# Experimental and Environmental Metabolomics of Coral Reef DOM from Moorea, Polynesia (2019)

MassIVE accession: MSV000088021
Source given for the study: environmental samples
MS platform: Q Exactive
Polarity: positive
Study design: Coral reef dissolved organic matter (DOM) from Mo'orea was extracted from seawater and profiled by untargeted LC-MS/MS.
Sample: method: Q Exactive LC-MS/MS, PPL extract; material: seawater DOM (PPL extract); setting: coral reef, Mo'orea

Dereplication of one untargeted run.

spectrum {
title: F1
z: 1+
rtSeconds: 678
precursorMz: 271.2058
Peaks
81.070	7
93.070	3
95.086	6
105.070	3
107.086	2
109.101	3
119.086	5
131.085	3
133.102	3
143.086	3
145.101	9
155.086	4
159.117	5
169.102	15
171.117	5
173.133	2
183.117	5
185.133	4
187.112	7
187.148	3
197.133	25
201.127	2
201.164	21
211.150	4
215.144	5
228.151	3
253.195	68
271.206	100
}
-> Ion formula C19H27O+; adduct and structure open.
Peaks:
- 81.070: C6H9+
- 93.070: C7H9+
- 95.086: C7H11+
- 109.101: C8H13+
- 119.086: C9H11+
- 131.085: C10H11+
- 133.102: C10H13+
- 143.086: C11H11+
- 145.101: C11H13+
- 155.086: C12H11+
- 159.117: C12H15+
- 169.102: C13H13+
- 171.117: C13H15+
- 183.117: C14H15+ (C5H12O lost)
- 185.133: C14H17+ (C5H10O lost)
- 187.112: C13H15O+ (C6H12 lost)
- 187.148: C14H19+ (C5H8O lost)
- 197.133: C15H17+ (C4H10O lost)
- 201.164: C15H21+ (C4H6O lost)
- 215.144: C15H19O+ (C4H8 lost)
- 253.195: C19H25+ (H2O lost)
- 271.206: C19H27O+ (precursor)

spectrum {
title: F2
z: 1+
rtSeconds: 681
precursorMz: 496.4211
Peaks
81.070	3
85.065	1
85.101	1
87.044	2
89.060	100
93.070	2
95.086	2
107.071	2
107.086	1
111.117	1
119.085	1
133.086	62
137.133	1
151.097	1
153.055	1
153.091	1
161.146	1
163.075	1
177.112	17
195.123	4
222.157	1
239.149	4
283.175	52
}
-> Ion C26H58NO7+, likely [M+NH4]+ of C26H54O7; structure open.
Chance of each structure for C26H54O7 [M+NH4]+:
- 3,6,9,12,15,18-Hexaoxadotriacontan-1-ol, CCCCCCCCCCCCCCOCCOCCOCCOCCOCCOCCO, p=0.30
- CCCCCCCCCCCCC(C)OCCOCCOCCOCCOCCOCCO (in silico), p=0.07
- other, p=0.63
Peaks:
- 195.123: C8H19O5+
- 283.175: C12H27O7+

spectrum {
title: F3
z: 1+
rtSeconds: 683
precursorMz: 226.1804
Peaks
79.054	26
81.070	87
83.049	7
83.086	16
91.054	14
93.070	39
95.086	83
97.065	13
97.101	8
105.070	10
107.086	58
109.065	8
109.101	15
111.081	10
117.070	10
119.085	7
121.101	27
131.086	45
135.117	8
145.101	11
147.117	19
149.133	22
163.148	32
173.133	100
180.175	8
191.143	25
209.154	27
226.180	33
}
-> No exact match. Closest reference: Brassylic acid, O=C(O)CCCCCCCCCCCC(=O)O ([M+H-H2O]+ 227.1642), shifted by -0.9840 (+HN -O). That gives C13H24NO2+. Probably O replaced by NH (such as acid to amide); the site is not known. Treat the relationship as a lead only.
Peaks:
- 79.054: C6H7+
- 81.070: C6H9+
- 83.049: C5H7O+
- 83.086: C6H11+
- 91.054: C7H7+
- 93.070: C7H9+
- 95.086: C7H11+
- 97.065: C6H9O+
- 97.101: C7H13+
- 105.070: C8H9+
- 107.086: C8H11+
- 109.101: C8H13+
- 111.081: C7H11O+
- 117.070: C9H9+
- 119.085: C9H11+
- 121.101: C9H13+
- 131.086: C10H11+ (C3H13NO2 lost)
- 135.117: C10H15+ (C3H9NO2 lost)
- 145.101: C11H13+ (C2H11NO2 lost)
- 147.117: C11H15+ (C2H9NO2 lost)
- 149.133: C11H17+ (C2H7NO2 lost)
- 163.148: C12H19+ (CH5NO2 lost)
- 173.133: C13H17+ (2 H2O + NH3 lost)
- 180.175: C12H22N+ (CH2O2 lost)
- 191.143: C13H19O+ (H2O + NH3 lost)
- 209.154: C13H21O2+ (NH3 lost)
- 226.180: C13H24NO2+ (precursor)

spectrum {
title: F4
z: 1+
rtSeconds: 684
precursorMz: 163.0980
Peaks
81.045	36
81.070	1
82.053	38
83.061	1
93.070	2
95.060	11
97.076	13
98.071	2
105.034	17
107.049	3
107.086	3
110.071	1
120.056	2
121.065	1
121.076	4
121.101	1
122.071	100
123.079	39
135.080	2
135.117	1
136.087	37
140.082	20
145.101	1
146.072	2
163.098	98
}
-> Ion formula C8H11N4+; adduct and structure open.
Peaks:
- 81.045: C4H5N2+ (C4H6N2 lost)
- 95.060: C5H7N2+ (C3H4N2 lost)
- 97.076: C5H9N2+ (C3H2N2 lost)
- 122.071: C6H8N3+ (C2H3N lost)
- 123.079: C6H9N3+•
- 136.087: C7H10N3+ (HCN lost)
- 163.098: C8H11N4+ (precursor)

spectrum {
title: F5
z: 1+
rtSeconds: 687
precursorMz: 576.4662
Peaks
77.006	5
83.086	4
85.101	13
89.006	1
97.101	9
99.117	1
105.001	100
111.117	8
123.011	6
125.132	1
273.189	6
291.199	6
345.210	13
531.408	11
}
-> Ion C32H66NO5S+, likely [M+NH4]+ of C32H62O5S; structure open. Class: Carboxylic acids and derivatives.
Peaks:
- 77.006: C2H5OS+
- 85.101: C6H13+
- 97.101: C7H13+
- 105.001: C3H5O2S+
- 111.117: C8H15+
- 123.011: C3H7O3S+
- 273.189: C15H29O2S+
- 291.199: C15H31O3S+
- 531.408: C30H59O5S+ (C2H7N lost)

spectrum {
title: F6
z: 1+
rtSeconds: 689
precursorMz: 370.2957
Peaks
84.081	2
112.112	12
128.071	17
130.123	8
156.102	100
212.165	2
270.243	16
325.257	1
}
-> Ion formula C21H40NO4+; adduct and structure open.
Peaks:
- 112.112: C7H14N+
- 128.071: C6H10NO2+
- 130.123: C7H16NO+
- 156.102: C8H14NO2+
- 270.243: C16H32NO2+

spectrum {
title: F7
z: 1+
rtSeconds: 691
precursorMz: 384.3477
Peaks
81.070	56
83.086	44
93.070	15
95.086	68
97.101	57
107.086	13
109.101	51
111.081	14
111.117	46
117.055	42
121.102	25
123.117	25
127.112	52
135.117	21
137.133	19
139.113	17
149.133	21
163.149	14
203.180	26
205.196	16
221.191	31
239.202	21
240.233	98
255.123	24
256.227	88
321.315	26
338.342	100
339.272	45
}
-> Ion C23H46NO3+, likely [M+H]+ of C23H45NO3; structure open.
Peaks:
- 81.070: C6H9+
- 83.086: C6H11+
- 93.070: C7H9+
- 95.086: C7H11+
- 97.101: C7H13+
- 107.086: C8H11+
- 109.101: C8H13+
- 111.081: C7H11O+
- 111.117: C8H15+
- 117.055: C5H9O3+
- 121.102: C9H13+
- 123.117: C9H15+
- 127.112: C8H15O+
- 135.117: C10H15+
- 137.133: C10H17+
- 139.113: C9H15O+
- 149.133: C11H17+
- 163.149: C12H19+
- 203.180: C15H23+
- 205.196: C15H25+
- 239.202: C15H27O2+
- 240.233: C15H30NO+
- 256.227: C15H30NO2+
- 321.315: C22H41O+ (CH5NO2 lost)
- 338.342: C22H44NO+ (CH2O2 lost)

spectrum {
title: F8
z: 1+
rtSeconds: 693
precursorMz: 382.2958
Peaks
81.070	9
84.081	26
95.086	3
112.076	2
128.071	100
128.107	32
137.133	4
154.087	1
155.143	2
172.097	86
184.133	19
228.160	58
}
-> Best ion formula, uncertain: C22H40NO4+.
Peaks:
- 81.070: C6H9+
- 84.081: C5H10N+
- 128.071: C6H10NO2+
- 128.107: C7H14NO+
- 172.097: C8H14NO3+
- 184.133: C10H18NO2+
- 228.160: C12H22NO3+

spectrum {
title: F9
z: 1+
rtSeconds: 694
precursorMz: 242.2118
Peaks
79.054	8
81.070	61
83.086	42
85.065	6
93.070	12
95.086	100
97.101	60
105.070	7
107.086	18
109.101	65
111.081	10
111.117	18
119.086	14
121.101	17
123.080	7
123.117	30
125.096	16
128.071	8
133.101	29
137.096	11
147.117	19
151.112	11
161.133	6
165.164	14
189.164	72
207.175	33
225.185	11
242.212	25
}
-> Ion formula C14H28NO2+; adduct and structure open.
Peaks:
- 79.054: C6H7+
- 81.070: C6H9+
- 83.086: C6H11+
- 85.065: C5H9O+
- 93.070: C7H9+
- 95.086: C7H11+
- 97.101: C7H13+
- 105.070: C8H9+
- 107.086: C8H11+
- 109.101: C8H13+
- 111.081: C7H11O+
- 111.117: C8H15+
- 119.086: C9H11+
- 121.101: C9H13+
- 123.080: C8H11O+
- 123.117: C9H15+
- 125.096: C8H13O+
- 128.071: C6H10NO2+
- 133.101: C10H13+
- 147.117: C11H15+ (C3H13NO2 lost)
- 161.133: C12H17+ (C2H11NO2 lost)
- 165.164: C12H21+ (C2H7NO2 lost)
- 189.164: C14H21+ (2 H2O + NH3 lost)
- 207.175: C14H23O+ (H2O + NH3 lost)
- 225.185: C14H25O2+ (NH3 lost)
- 242.212: C14H28NO2+ (precursor)

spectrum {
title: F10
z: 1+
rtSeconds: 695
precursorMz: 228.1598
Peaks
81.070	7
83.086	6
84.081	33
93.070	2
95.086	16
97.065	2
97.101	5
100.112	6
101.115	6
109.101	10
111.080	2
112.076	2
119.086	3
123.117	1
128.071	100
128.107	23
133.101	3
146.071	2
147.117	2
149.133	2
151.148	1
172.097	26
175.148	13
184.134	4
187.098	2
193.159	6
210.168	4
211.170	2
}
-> Ion C12H22NO3+, likely [M+H]+ of C12H21NO3; structure open.
Chance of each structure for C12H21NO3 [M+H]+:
- tert-butyl 2-(2-oxoethyl)piperidine-1-carboxylate, CC(C)(C)OC(=O)N1CCCCC1CC=O, p=0.38
- tert-butyl 2-methyl-2-(2-oxoethyl)pyrrolidine-1-carboxylate, CC(C)(C)OC(=O)N1CCCC1(C)CC=O, p=0.04
- tert-butyl 2-acetylpiperidine-1-carboxylate, CC(=O)C1CCCCN1C(=O)OC(C)(C)C, p=0.03
- other, p=0.55
Peaks:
- 81.070: C6H9+
- 83.086: C6H11+
- 84.081: C5H10N+
- 95.086: C7H11+
- 97.101: C7H13+
- 100.112: C6H14N+
- 109.101: C8H13+
- 128.071: C6H10NO2+
- 128.107: C7H14NO+
- 172.097: C8H14NO3+ (C4H8 lost)

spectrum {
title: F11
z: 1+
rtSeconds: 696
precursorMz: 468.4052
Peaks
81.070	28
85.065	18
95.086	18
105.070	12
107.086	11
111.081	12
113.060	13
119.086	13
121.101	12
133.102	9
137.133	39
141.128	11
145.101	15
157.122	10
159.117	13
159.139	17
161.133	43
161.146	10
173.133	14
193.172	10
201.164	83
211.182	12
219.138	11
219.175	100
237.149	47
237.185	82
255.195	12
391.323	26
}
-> Best ion formula, uncertain: C28H54NO4+.
Peaks:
- 81.070: C6H9+
- 85.065: C5H9O+
- 95.086: C7H11+
- 105.070: C8H9+
- 107.086: C8H11+
- 111.081: C7H11O+
- 113.060: C6H9O2+
- 119.086: C9H11+
- 121.101: C9H13+
- 133.102: C10H13+
- 137.133: C10H17+
- 141.128: C9H17O+
- 145.101: C11H13+
- 157.122: C9H17O2+
- 159.117: C12H15+
- 159.139: C9H19O2+
- 161.133: C12H17+
- 173.133: C13H17+
- 201.164: C15H21+
- 219.138: C14H19O2+
- 219.175: C15H23O+
- 237.149: C14H21O3+
- 237.185: C15H25O2+
- 255.195: C15H27O3+

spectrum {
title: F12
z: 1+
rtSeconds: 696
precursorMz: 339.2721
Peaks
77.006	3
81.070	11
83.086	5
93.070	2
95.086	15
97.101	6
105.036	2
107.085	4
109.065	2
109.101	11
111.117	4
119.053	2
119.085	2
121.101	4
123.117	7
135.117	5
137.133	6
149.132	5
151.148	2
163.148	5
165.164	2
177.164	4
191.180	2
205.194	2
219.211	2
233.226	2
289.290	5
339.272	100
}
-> Level 4: C21H39OS+.
Peaks:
- 77.006: C2H5OS+
- 81.070: C6H9+
- 83.086: C6H11+
- 93.070: C7H9+
- 95.086: C7H11+
- 97.101: C7H13+
- 105.036: C4H9OS+
- 107.085: C8H11+
- 109.065: C7H9O+
- 109.101: C8H13+
- 111.117: C8H15+
- 119.053: C5H11OS+
- 119.085: C9H11+
- 121.101: C9H13+
- 123.117: C9H15+
- 135.117: C10H15+
- 137.133: C10H17+
- 149.132: C11H17+
- 151.148: C11H19+
- 163.148: C12H19+
- 165.164: C12H21+
- 177.164: C13H21+
- 191.180: C14H23+
- 205.194: C15H25+
- 219.211: C16H27+
- 233.226: C17H29+
- 289.290: C21H37+ (H2OS lost)
- 339.272: C21H39OS+ (precursor)

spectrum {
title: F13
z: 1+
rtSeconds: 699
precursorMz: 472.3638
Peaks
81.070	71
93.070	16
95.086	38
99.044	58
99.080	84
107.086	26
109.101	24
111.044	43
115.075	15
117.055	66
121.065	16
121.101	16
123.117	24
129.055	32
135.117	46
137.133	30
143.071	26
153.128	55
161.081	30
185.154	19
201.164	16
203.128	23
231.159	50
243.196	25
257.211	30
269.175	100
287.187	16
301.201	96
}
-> Best ion formula, uncertain: C26H50NO6+.
Peaks:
- 81.070: C6H9+
- 93.070: C7H9+
- 95.086: C7H11+
- 99.044: C5H7O2+
- 99.080: C6H11O+
- 107.086: C8H11+
- 109.101: C8H13+
- 111.044: C6H7O2+
- 115.075: C6H11O2+
- 117.055: C5H9O3+
- 121.065: C8H9O+
- 121.101: C9H13+
- 123.117: C9H15+
- 129.055: C6H9O3+
- 135.117: C10H15+
- 137.133: C10H17+
- 143.071: C7H11O3+
- 153.128: C10H17O+
- 161.081: C7H13O4+
- 185.154: C11H21O2+
- 201.164: C15H21+
- 203.128: C10H19O4+
- 231.159: C12H23O4+
- 243.196: C14H27O3+
- 257.211: C15H29O3+
- 269.175: C15H25O4+
- 287.187: C15H27O5+
- 301.201: C16H29O5+

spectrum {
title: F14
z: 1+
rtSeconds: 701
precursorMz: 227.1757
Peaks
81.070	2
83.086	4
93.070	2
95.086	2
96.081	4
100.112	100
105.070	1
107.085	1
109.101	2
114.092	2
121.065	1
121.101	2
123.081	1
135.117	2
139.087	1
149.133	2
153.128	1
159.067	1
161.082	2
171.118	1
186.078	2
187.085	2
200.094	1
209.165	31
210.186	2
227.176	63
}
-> Ion formula C12H23N2O2+; adduct and structure open.
Peaks:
- 83.086: C6H11+
- 100.112: C6H14N+
- 209.165: C12H21N2O+ (H2O lost)
- 227.176: C12H23N2O2+ (precursor)

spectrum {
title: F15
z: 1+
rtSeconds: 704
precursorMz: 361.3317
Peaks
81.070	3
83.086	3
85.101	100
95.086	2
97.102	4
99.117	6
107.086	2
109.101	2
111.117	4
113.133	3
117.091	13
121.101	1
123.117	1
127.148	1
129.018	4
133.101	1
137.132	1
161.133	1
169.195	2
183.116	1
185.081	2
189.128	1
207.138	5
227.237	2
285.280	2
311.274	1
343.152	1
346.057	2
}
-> Ion C21H45O4+, likely [M+H]+ of C21H44O4; structure open.
Chance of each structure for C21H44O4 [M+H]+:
- 2-[2-(2-pentadecoxyethoxy)ethoxy]ethanol, CCCCCCCCCCCCCCCOCCOCCOCCO, p=0.16
- 1-[1-(1-dodecoxypropan-2-yloxy)propan-2-yloxy]propan-2-ol, CCCCCCCCCCCCOCC(C)OCC(C)OCC(C)O, p=0.03
- other, p=0.81
Peaks:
- 85.101: C6H13+
- 97.102: C7H13+
- 99.117: C7H15+
- 117.091: C6H13O2+

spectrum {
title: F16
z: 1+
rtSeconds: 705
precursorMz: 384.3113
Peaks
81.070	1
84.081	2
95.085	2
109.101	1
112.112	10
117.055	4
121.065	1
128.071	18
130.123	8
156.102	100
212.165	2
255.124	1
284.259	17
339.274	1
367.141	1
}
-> Ion formula C22H42NO4+; adduct and structure open.
Peaks:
- 112.112: C7H14N+
- 128.071: C6H10NO2+
- 130.123: C7H16NO+
- 156.102: C8H14NO2+
- 284.259: C17H34NO2+

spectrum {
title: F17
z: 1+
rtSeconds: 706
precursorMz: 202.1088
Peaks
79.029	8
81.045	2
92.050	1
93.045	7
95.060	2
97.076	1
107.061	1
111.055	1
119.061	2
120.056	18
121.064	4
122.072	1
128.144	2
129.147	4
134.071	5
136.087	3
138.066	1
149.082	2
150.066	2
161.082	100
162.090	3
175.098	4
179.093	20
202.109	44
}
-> Ion formula C10H12N5+; adduct and structure open.
Peaks:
- 79.029: C4H3N2+
- 93.045: C5H5N2+
- 120.056: C6H6N3+ (C4H6N2 lost)
- 134.071: C7H8N3+ (C3H4N2 lost)
- 161.082: C8H9N4+ (C2H3N lost)
- 175.098: C9H11N4+ (HCN lost)
- 202.109: C10H12N5+ (precursor)

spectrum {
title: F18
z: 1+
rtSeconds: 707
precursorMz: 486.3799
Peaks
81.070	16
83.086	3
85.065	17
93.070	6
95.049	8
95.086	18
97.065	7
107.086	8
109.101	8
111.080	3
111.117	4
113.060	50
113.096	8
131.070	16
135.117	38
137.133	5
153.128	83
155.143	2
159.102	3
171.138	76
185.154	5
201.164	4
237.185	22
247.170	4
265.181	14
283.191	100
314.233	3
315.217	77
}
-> Ion C27H52NO6+, likely [M+NH4]+ of C27H48O6; structure open.
Peaks:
- 81.070: C6H9+
- 85.065: C5H9O+
- 93.070: C7H9+
- 95.049: C6H7O+
- 95.086: C7H11+
- 97.065: C6H9O+
- 107.086: C8H11+
- 109.101: C8H13+
- 111.117: C8H15+
- 113.060: C6H9O2+
- 113.096: C7H13O+
- 131.070: C6H11O3+
- 135.117: C10H15+
- 137.133: C10H17+
- 153.128: C10H17O+
- 171.138: C10H19O2+
- 185.154: C11H21O2+
- 237.185: C15H25O2+
- 265.181: C16H25O3+
- 283.191: C16H27O4+
- 315.217: C17H31O5+

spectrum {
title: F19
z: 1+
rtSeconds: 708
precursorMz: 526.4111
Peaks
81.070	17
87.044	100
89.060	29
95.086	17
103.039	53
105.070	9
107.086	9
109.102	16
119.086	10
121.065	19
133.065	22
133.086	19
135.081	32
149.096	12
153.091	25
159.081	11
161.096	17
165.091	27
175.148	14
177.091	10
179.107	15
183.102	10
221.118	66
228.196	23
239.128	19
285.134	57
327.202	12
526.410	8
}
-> Best ion formula, uncertain: C30H56NO6+.
Peaks:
- 81.070: C6H9+
- 87.044: C4H7O2+
- 95.086: C7H11+
- 103.039: C4H7O3+
- 105.070: C8H9+
- 107.086: C8H11+
- 109.102: C8H13+
- 119.086: C9H11+
- 121.065: C8H9O+
- 133.065: C9H9O+
- 135.081: C9H11O+
- 149.096: C10H13O+
- 153.091: C9H13O2+
- 159.081: C11H11O+
- 161.096: C11H13O+
- 165.091: C10H13O2+
- 175.148: C13H19+
- 177.091: C11H13O2+
- 179.107: C11H15O2+
- 183.102: C10H15O3+
- 221.118: C13H17O3+
- 228.196: C13H26NO2+
- 239.128: C13H19O4+
- 285.134: C14H21O6+
- 526.410: C30H56NO6+ (precursor)

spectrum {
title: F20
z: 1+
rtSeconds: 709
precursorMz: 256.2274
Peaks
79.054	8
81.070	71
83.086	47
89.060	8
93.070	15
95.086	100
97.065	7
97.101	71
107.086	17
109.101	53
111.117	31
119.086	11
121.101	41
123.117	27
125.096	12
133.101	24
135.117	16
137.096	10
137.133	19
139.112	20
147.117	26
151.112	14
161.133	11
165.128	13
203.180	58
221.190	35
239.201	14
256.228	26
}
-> Ion formula C15H30NO2+; adduct and structure open.
Peaks:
- 79.054: C6H7+
- 81.070: C6H9+
- 83.086: C6H11+
- 93.070: C7H9+
- 95.086: C7H11+
- 97.065: C6H9O+
- 97.101: C7H13+
- 107.086: C8H11+
- 109.101: C8H13+
- 111.117: C8H15+
- 119.086: C9H11+
- 121.101: C9H13+
- 123.117: C9H15+
- 125.096: C8H13O+
- 133.101: C10H13+
- 135.117: C10H15+
- 137.096: C9H13O+
- 137.133: C10H17+
- 139.112: C9H15O+
- 161.133: C12H17+ (C3H13NO2 lost)
- 203.180: C15H23+ (2 H2O + NH3 lost)
- 221.190: C15H25O+ (H2O + NH3 lost)
- 239.201: C15H27O2+ (NH3 lost)
- 256.228: C15H30NO2+ (precursor)

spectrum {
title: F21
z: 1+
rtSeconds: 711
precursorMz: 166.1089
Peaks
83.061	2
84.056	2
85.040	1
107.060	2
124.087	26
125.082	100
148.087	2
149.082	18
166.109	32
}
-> Ion formula C7H12N5+; adduct and structure open.
Peaks:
- 124.087: C6H10N3+ (CH2N2 lost)
- 125.082: C5H9N4+ (C2H3N lost)
- 149.082: C7H9N4+ (NH3 lost)
- 166.109: C7H12N5+ (precursor)

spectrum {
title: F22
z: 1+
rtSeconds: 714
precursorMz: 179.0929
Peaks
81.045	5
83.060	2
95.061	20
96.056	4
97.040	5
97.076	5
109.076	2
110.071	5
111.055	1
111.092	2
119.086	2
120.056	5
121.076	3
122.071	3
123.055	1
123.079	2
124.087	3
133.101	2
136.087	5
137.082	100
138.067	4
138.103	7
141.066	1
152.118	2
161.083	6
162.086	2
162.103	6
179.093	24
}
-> Ion formula C8H11N4O+; adduct and structure open.
Peaks:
- 81.045: C4H5N2+ (C4H6N2O lost)
- 95.061: C5H7N2+ (C3H4N2O lost)
- 97.040: C4H5N2O+ (C4H6N2 lost)
- 97.076: C5H9N2+ (C3H2N2O lost)
- 110.071: C5H8N3+ (C3H3NO lost)
- 120.056: C6H6N3+ (C2H5NO lost)
- 136.087: C7H10N3+ (HNCO lost)
- 137.082: C6H9N4+ (C2H2O lost)
- 138.067: C6H8N3O+ (C2H3N lost)
- 161.083: C8H9N4+ (H2O lost)
- 179.093: C8H11N4O+ (precursor)
